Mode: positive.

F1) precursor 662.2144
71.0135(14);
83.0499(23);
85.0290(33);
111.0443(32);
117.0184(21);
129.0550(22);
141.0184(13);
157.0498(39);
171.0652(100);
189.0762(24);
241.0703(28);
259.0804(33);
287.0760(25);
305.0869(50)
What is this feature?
C24H40NO20+; most likely C24H36O20 as [M+NH4]+. No structure assigned. Class: Organooxygen compounds. RT 1.9 min.
Peaks:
305.0869 C12H17O9+
287.0760 C12H15O8+
259.0804 C11H15O7+
241.0703 C11H13O6+
189.0762 C8H13O5+
171.0652 C8H11O4+
157.0498 C7H9O4+
141.0184 C6H5O4+
129.0550 C6H9O3+
117.0184 C4H5O4+
111.0443 C6H7O2+
85.0290 C4H5O2+
83.0499 C5H7O+
71.0135 C3H3O2+

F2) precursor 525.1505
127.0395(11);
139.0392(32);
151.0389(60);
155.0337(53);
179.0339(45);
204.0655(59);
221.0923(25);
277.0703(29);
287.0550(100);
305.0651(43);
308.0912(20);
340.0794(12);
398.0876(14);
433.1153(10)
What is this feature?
C26H25N2O10+; most likely C26H24N2O10 as [M+H]+. No structure assigned. RT 2.0 min.
Peaks:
433.1153 C21H21O10+ loss of C5H4N2
398.0876 C20H16NO8+
340.0794 C15H16O9+•
308.0912 C18H14NO4+
305.0651 C15H13O7+
287.0550 C15H11O6+
277.0703 C14H13O6+
221.0923 C11H13N2O3+
204.0655 C11H10NO3+
179.0339 C9H7O4+
155.0337 C7H7O4+
151.0389 C8H7O3+
139.0392 C7H7O3+
127.0395 C6H7O3+

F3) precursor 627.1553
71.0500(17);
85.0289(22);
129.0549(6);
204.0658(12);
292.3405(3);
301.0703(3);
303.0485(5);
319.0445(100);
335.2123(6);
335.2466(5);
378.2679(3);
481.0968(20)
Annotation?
C27H31O17+; most likely C27H30O17 as [M+H]+. No structure assigned. RT 2.0 min.
Peaks:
481.0968 C21H21O13+
319.0445 C15H11O8+
129.0549 C6H9O3+
85.0289 C4H5O2+
71.0500 C4H7O+

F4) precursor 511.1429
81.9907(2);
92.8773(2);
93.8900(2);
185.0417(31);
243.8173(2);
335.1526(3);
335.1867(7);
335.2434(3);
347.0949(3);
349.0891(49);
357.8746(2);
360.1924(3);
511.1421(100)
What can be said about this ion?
C21H28NaO13+; most likely C21H28O13 as [M+Na]+. No structure assigned. RT 2.4 min.
Peaks:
511.1421 C21H28NaO13+ precursor
349.0891 C15H18NaO8+
347.0949 C12H20NaO10+
185.0417 C6H10NaO5+

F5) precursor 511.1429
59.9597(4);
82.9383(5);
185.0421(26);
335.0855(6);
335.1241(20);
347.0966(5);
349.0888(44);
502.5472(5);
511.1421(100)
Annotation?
C21H28NaO13+; most likely C21H28O13 as [M+Na]+. No structure assigned. RT 2.4 min.
Peaks:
511.1421 C21H28NaO13+ precursor
349.0888 C15H18NaO8+
185.0421 C6H10NaO5+

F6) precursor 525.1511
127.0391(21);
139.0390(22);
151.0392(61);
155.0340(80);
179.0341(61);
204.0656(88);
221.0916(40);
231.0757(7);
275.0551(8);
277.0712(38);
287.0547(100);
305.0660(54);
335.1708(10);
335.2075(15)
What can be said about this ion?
C26H25N2O10+; most likely C26H24N2O10 as [M+H]+. No structure assigned. RT 3.1 min.
Peaks:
305.0660 C15H13O7+
287.0547 C15H11O6+
277.0712 C14H13O6+
275.0551 C14H11O6+
221.0916 C11H13N2O3+
204.0656 C11H10NO3+
179.0341 C9H7O4+
155.0340 C7H7O4+
151.0392 C8H7O3+
139.0390 C7H7O3+
127.0391 C6H7O3+

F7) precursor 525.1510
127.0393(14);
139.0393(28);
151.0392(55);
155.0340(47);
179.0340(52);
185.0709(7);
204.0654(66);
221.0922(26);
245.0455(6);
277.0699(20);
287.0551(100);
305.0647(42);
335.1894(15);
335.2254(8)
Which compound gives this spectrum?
C26H25N2O10+; most likely C26H24N2O10 as [M+H]+. No structure assigned. RT 3.1 min.
Peaks:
305.0647 C15H13O7+
287.0551 C15H11O6+
277.0699 C14H13O6+
245.0455 C13H9O5+
221.0922 C11H13N2O3+
204.0654 C11H10NO3+
185.0709 C11H9N2O+
179.0340 C9H7O4+
155.0340 C7H7O4+
151.0392 C8H7O3+
139.0393 C7H7O3+
127.0393 C6H7O3+

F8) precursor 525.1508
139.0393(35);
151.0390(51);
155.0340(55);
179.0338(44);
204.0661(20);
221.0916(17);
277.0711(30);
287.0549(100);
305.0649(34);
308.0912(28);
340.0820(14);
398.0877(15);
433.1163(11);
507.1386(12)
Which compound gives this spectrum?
C26H25N2O10+; most likely C26H24N2O10 as [M+H]+. No structure assigned. RT 3.3 min.
Peaks:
507.1386 C26H23N2O9+ loss of H2O
433.1163 C24H19NO7+•
398.0877 C20H16NO8+
340.0820 C18H14NO6+
308.0912 C18H14NO4+
305.0649 C15H13O7+
287.0549 C15H11O6+
277.0711 C14H13O6+
221.0916 C11H13N2O3+
204.0661 C11H10NO3+
179.0338 C9H7O4+
155.0340 C7H7O4+
151.0390 C8H7O3+
139.0393 C7H7O3+

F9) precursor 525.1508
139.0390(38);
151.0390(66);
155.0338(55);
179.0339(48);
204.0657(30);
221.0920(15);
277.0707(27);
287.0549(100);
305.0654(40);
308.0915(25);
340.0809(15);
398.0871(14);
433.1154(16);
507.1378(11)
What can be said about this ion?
C26H25N2O10+; most likely C26H24N2O10 as [M+H]+. No structure assigned. RT 3.3 min.
Peaks:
433.1154 C21H21O10+ loss of C5H4N2
398.0871 C20H16NO8+
340.0809 C18H14NO6+
308.0915 C18H14NO4+
305.0654 C15H13O7+
287.0549 C15H11O6+
277.0707 C14H13O6+
221.0920 C11H13N2O3+
204.0657 C11H10NO3+
179.0339 C9H7O4+
155.0338 C7H7O4+
151.0390 C8H7O3+
139.0390 C7H7O3+

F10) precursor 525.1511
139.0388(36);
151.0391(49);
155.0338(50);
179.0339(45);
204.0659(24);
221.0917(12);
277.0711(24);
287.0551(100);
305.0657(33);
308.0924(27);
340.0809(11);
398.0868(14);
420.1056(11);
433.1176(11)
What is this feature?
C26H25N2O10+; most likely C26H24N2O10 as [M+H]+. No structure assigned. RT 3.3 min.
Peaks:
433.1176 C24H19NO7+•
420.1056 C20H20O10+•
398.0868 C20H16NO8+
340.0809 C18H14NO6+
308.0924 C18H14NO4+
305.0657 C15H13O7+
287.0551 C15H11O6+
277.0711 C14H13O6+
221.0917 C11H13N2O3+
204.0659 C11H10NO3+
179.0339 C9H7O4+
155.0338 C7H7O4+
151.0391 C8H7O3+
139.0388 C7H7O3+

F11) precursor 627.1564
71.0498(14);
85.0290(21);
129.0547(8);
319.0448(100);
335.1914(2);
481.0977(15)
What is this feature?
C27H31O17+; most likely C27H30O17 as [M+H]+. No structure assigned. RT 3.4 min.
Peaks:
481.0977 C21H21O13+
319.0448 C15H11O8+
129.0547 C6H9O3+
85.0290 C4H5O2+
71.0498 C4H7O+

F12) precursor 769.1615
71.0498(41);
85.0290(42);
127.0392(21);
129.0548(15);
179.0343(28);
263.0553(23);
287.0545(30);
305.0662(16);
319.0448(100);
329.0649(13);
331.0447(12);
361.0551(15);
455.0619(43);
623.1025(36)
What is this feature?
C36H33O19+; most likely C36H32O19 as [M+H]+. No structure assigned. RT 3.5 min.
Peaks:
623.1025 C30H23O15+
455.0619 C22H15O11+
361.0551 C17H13O9+
331.0447 C16H11O8+
329.0649 C17H13O7+
319.0448 C15H11O8+
305.0662 C15H13O7+
287.0545 C15H11O6+
263.0553 C13H11O6+
179.0343 C9H7O4+
129.0548 C6H9O3+
127.0392 C6H7O3+
85.0290 C4H5O2+
71.0498 C4H7O+

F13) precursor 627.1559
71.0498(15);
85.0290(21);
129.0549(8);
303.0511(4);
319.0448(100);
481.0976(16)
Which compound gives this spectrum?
C27H31O17+; most likely C27H30O17 as [M+H]+. No structure assigned. RT 3.5 min.
Peaks:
481.0976 C21H21O13+
319.0448 C15H11O8+
303.0511 C15H11O7+
129.0549 C6H9O3+
85.0290 C4H5O2+
71.0498 C4H7O+

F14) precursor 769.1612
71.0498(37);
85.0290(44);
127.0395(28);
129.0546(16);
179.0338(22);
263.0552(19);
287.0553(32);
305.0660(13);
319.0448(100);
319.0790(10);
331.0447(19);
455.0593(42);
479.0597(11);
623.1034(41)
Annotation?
C36H33O19+; most likely C36H32O19 as [M+H]+. No structure assigned. Class: Flavonoids. RT 3.5 min.
Peaks:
623.1034 C30H23O15+
479.0597 C24H15O11+
331.0447 C16H11O8+
319.0448 C15H11O8+
305.0660 C15H13O7+
287.0553 C15H11O6+
263.0552 C13H11O6+
179.0338 C9H7O4+
129.0546 C6H9O3+
127.0395 C6H7O3+
85.0290 C4H5O2+
71.0498 C4H7O+

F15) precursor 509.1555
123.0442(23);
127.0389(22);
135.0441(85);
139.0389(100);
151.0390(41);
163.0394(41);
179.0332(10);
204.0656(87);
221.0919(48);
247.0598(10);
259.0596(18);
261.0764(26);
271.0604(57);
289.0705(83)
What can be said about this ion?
C26H25N2O9+; most likely C26H24N2O9 as [M+H]+. No structure assigned. RT 3.7 min.
Peaks:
289.0705 C15H13O6+
271.0604 C15H11O5+
261.0764 C14H13O5+
259.0596 C14H11O5+
247.0598 C13H11O5+
221.0919 C11H13N2O3+
204.0656 C11H10NO3+
163.0394 C9H7O3+
151.0390 C8H7O3+
139.0389 C7H7O3+
135.0441 C8H7O2+
127.0389 C6H7O3+
123.0442 C7H7O2+

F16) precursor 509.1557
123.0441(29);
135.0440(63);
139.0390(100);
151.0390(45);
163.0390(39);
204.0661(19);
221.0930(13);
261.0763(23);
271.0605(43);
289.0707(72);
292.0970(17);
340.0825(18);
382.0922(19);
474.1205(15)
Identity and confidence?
C26H25N2O9+; most likely C26H24N2O9 as [M+H]+. No structure assigned. RT 3.7 min.
Peaks:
474.1205 C26H20NO8+ loss of H2O + NH3
382.0922 C20H16NO7+
340.0825 C18H14NO6+
292.0970 C18H14NO3+
289.0707 C15H13O6+
271.0605 C15H11O5+
261.0763 C14H13O5+
221.0930 C11H13N2O3+
204.0661 C11H10NO3+
163.0390 C9H7O3+
151.0390 C8H7O3+
139.0390 C7H7O3+
135.0440 C8H7O2+
123.0441 C7H7O2+

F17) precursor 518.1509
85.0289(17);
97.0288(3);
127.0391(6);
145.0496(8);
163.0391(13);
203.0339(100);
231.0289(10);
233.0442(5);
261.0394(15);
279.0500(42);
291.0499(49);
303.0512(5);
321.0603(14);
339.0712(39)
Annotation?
C21H28NO14+; most likely C21H24O14 as [M+NH4]+. No structure assigned. RT 3.8 min.
Peaks:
339.0712 C15H15O9+
321.0603 C15H13O8+
291.0499 C14H11O7+
279.0500 C13H11O7+
261.0394 C13H9O6+
233.0442 C12H9O5+
231.0289 C12H7O5+
203.0339 C11H7O4+
163.0391 C9H7O3+
145.0496 C6H9O4+
127.0391 C6H7O3+
85.0289 C4H5O2+

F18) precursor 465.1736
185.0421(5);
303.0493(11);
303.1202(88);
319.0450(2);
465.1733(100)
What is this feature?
C21H30NaO10+; most likely C21H30O10 as [M+Na]+. No structure assigned. RT 3.9 min.
Peaks:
465.1733 C21H30NaO10+ precursor
303.1202 C15H20NaO5+
303.0493 C13H12NaO7+
185.0421 C6H10NaO5+

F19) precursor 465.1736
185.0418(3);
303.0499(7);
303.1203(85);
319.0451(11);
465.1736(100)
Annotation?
C21H30NaO10+; most likely C21H30O10 as [M+Na]+. No structure assigned. RT 3.9 min.
Peaks:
465.1736 C21H30NaO10+ precursor
303.1203 C15H20NaO5+

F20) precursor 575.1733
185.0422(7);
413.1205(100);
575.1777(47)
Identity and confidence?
C26H32NaO13+; most likely C26H32O13 as [M+Na]+. No structure assigned. RT 4.0 min.
Peaks:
575.1777 C26H32NaO13+ precursor
413.1205 C20H22NaO8+
185.0422 C6H10NaO5+

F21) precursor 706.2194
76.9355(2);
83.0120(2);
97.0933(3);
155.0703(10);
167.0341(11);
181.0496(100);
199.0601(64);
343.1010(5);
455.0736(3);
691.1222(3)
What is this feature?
C29H40NO19+; most likely C29H36O19 as [M+NH4]+. No structure assigned. RT 4.1 min.
Peaks:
199.0601 C9H11O5+
181.0496 C9H9O4+
167.0341 C8H7O4+
155.0703 C8H11O3+

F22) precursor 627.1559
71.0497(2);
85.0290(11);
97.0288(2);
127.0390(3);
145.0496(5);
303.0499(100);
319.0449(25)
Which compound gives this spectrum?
Ion formula C27H31O17+; adduct and structure open. RT 4.1 min.
Peaks:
319.0449 C15H11O8+
303.0499 C15H11O7+
145.0496 C6H9O4+
85.0290 C4H5O2+

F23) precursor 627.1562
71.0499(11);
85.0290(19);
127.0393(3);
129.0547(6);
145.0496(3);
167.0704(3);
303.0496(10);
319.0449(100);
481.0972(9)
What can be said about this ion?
C27H31O17+; most likely C27H30O17 as [M+H]+. No structure assigned. RT 4.1 min.
Peaks:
481.0972 C21H21O13+
319.0449 C15H11O8+
303.0496 C15H11O7+
129.0547 C6H9O3+
85.0290 C4H5O2+
71.0499 C4H7O+

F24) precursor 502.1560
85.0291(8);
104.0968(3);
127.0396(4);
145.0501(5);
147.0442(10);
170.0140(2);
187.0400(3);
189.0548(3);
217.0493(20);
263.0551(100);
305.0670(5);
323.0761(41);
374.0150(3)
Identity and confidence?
C21H28NO13+; most likely C21H24O13 as [M+NH4]+. No structure assigned. RT 4.2 min.
Possible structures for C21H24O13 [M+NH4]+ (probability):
O=C1CC(c2ccc(O)cc2)C2(O1)C(=O)OC1C(OC3OC(CO)C(O)C(O)C3O)COC12O (7%)
O=C1CC(c2ccc(O)cc2)C2(O1)C(=O)OC1C(O)COC12OC1OC(CO)C(O)C(O)C1O (4%)
none of these (89%)
Peaks:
323.0761 C15H15O8+
305.0670 C15H13O7+
263.0551 C13H11O6+
217.0493 C12H9O4+
147.0442 C9H7O2+
145.0501 C6H9O4+
85.0291 C4H5O2+

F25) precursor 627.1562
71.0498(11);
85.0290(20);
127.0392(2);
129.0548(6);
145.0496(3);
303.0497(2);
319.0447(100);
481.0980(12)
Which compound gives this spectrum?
C27H31O17+; most likely C27H30O17 as [M+H]+. No structure assigned. RT 4.2 min.
Peaks:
481.0980 C21H21O13+
319.0447 C15H11O8+
129.0548 C6H9O3+
85.0290 C4H5O2+
71.0498 C4H7O+

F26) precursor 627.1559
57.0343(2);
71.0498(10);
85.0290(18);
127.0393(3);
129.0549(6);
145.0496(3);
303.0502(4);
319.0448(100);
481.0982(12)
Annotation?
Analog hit: kaempferol-3-O-rutinoside | CC1OC(OCC2OC(Oc3c(-c4ccc(O)cc4)oc4cc(O)cc(O)c4c3=O)C(O)C(O)C2O)C(O)C(O)C1O | [M+H]+ | delta +31.9898 | +O2. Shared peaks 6, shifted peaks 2. That gives C27H30O17 ([M+H]+). Reads as two more oxygens. RT 4.2 min.
Peaks:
481.0982 C21H21O13+
319.0448 C15H11O8+
145.0496 C6H9O4+
129.0549 C6H9O3+
85.0290 C4H5O2+
71.0498 C4H7O+
57.0343 C3H5O+

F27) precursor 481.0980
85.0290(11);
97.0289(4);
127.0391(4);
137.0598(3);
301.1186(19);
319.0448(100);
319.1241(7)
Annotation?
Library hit: Myricetin-3-O-galactoside; C21H20O13; [M+H]+; O=c1c(OC2OC(CO)C(O)C(O)C2O)c(-c2cc(O)c(O)c(O)c2)oc2cc(O)cc(O)c12. Isomers are not excluded. RT 4.2 min.
Peaks:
319.0448 C15H11O8+
127.0391 C6H7O3+
97.0289 C5H5O2+
85.0290 C4H5O2+

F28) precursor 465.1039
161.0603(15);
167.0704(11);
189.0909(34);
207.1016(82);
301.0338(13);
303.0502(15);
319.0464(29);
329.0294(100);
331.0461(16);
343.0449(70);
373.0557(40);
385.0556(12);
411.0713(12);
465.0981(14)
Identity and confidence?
Ion formula C21H21O12+; adduct and structure open. RT 4.3 min.
Peaks:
411.0713 C21H15O9+ loss of 3 H2O
385.0556 C19H13O9+ loss of C2H8O3
373.0557 C18H13O9+ loss of C3H8O3
343.0449 C17H11O8+
331.0461 C16H11O8+
329.0294 C16H9O8+
319.0464 C15H11O8+
303.0502 C15H11O7+
301.0338 C15H9O7+
207.1016 C12H15O3+
189.0909 C12H13O2+
167.0704 C9H11O3+
161.0603 C10H9O2+

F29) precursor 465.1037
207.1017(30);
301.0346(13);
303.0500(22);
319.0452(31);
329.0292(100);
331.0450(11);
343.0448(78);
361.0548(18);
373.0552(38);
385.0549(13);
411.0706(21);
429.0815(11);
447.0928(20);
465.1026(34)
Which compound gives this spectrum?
Ion formula C21H21O12+; adduct and structure open. Class: Flavonoids. RT 4.3 min.
Peaks:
465.1026 C21H21O12+ precursor
447.0928 C21H19O11+ loss of H2O
429.0815 C21H17O10+ loss of 2 H2O
411.0706 C21H15O9+ loss of 3 H2O
385.0549 C19H13O9+ loss of C2H8O3
373.0552 C18H13O9+ loss of C3H8O3
361.0548 C17H13O9+
343.0448 C17H11O8+
331.0450 C16H11O8+
329.0292 C16H9O8+
319.0452 C15H11O8+
303.0500 C15H11O7+
301.0346 C15H9O7+
207.1017 C12H15O3+

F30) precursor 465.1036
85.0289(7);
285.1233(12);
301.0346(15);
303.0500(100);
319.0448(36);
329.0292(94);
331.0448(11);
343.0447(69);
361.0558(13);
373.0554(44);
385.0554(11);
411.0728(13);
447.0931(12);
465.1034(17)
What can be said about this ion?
Ion formula C21H21O12+; adduct and structure open. RT 4.3 min.
Peaks:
465.1034 C21H21O12+ precursor
447.0931 C21H19O11+ loss of H2O
411.0728 C21H15O9+ loss of 3 H2O
385.0554 C19H13O9+ loss of C2H8O3
373.0554 C18H13O9+ loss of C3H8O3
361.0558 C17H13O9+
343.0447 C17H11O8+
331.0448 C16H11O8+
329.0292 C16H9O8+
319.0448 C15H11O8+
303.0500 C15H11O7+
301.0346 C15H9O7+
85.0289 C4H5O2+

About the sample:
Species: Cercis canadensis
MS platform: Orbitrap Fusion
Setting: botanical garden, adult live plants
Project: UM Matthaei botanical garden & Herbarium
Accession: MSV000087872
